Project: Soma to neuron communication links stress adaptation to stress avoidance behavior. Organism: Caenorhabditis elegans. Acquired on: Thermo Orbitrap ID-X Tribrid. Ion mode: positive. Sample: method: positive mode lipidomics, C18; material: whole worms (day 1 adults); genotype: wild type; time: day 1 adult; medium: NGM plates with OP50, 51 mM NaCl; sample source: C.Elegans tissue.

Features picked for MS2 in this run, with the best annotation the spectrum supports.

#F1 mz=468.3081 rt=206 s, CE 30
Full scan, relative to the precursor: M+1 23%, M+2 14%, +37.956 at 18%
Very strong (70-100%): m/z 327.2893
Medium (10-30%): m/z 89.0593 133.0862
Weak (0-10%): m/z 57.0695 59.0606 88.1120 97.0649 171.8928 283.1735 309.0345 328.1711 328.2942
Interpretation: Fragments are those of a lysophosphatidylethanolamine. Mass fits LPE 17:0, C22H46NO7P, as [M+H]+.
Peaks:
  327.2893 C20H39O3+
  133.0862 C6H13O3+
  97.0649 C6H9O+
  89.0593 C4H9O2+
  88.1120 C5H14N+
  57.0695 C4H9+

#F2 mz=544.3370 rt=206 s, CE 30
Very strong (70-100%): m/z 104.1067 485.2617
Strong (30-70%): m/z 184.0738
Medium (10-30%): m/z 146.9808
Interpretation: C26H52NNaO7P+; most likely C26H52NO7P as [M+Na]+. No structure assigned. Likely class: Glycerophospholipids.
Peaks:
  485.2617 C23H43NaO7P+ loss of C3H9N
  146.9808 C2H5NaO4P+
  104.1067 C5H14NO+

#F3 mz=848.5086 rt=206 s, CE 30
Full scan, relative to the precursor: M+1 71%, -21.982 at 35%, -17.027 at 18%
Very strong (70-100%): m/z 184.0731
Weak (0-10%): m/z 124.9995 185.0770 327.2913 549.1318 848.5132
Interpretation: Not annotated.

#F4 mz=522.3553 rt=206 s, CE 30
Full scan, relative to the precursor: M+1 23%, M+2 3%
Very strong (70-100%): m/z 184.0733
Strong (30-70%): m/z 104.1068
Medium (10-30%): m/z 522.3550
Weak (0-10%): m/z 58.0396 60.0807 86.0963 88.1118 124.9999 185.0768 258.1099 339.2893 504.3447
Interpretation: LPC 18:1, C26H52NO7P, [M+H]+; lysophosphatidylcholine by its class-specific fragments.
Peaks:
  522.3550 C26H53NO7P+ (precursor)
  504.3447 C26H51NO6P+ loss of H2O
  184.0733 C5H15NO4P+
  104.1068 C5H14NO+
  86.0963 C5H12N+

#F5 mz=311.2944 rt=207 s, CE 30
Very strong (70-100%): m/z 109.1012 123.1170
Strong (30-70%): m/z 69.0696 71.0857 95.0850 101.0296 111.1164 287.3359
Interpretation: The ion is C20H39O2+.
Peaks:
  123.1170 C9H15+
  111.1164 C8H15+
  109.1012 C8H13+
  95.0850 C7H11+
  71.0857 C5H11+
  69.0696 C5H9+

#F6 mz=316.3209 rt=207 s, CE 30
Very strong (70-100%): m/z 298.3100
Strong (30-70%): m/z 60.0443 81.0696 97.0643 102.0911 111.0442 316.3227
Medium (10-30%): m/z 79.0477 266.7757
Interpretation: The ion is C19H42NO2+.
Peaks:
  316.3227 C19H42NO2+ (precursor)
  298.3100 C19H40NO+ loss of H2O
  97.0643 C6H9O+
  81.0696 C6H9+

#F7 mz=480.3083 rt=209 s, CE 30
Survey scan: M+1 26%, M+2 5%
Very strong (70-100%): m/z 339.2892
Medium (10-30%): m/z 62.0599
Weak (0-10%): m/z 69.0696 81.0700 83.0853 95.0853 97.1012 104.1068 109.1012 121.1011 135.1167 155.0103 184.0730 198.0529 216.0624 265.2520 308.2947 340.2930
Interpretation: Fragments are those of a lysophosphatidylethanolamine. Mass fits LPE 18:1, C23H46NO7P, as [M+H]+.
Peaks:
  339.2892 C21H39O3+
  308.2947 C20H38NO+
  155.0103 C3H8O5P+
  62.0599 C2H8NO+

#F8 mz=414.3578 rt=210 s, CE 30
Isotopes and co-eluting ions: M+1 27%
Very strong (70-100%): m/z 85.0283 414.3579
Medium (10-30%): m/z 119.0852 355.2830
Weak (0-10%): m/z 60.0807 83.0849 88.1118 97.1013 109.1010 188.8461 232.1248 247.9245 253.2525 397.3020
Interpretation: Fragments are those of a acylcarnitine. Mass fits CAR 17:0, C24H47NO4, as [M+H]+.
Peaks:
  414.3579 C24H48NO4+ (precursor)
  355.2830 C21H39O4+ loss of C3H9N
  253.2525 C17H33O+
  119.0852 C9H11+
  88.1118 C5H14N+
  85.0283 C4H5O2+
  60.0807 C3H10N+
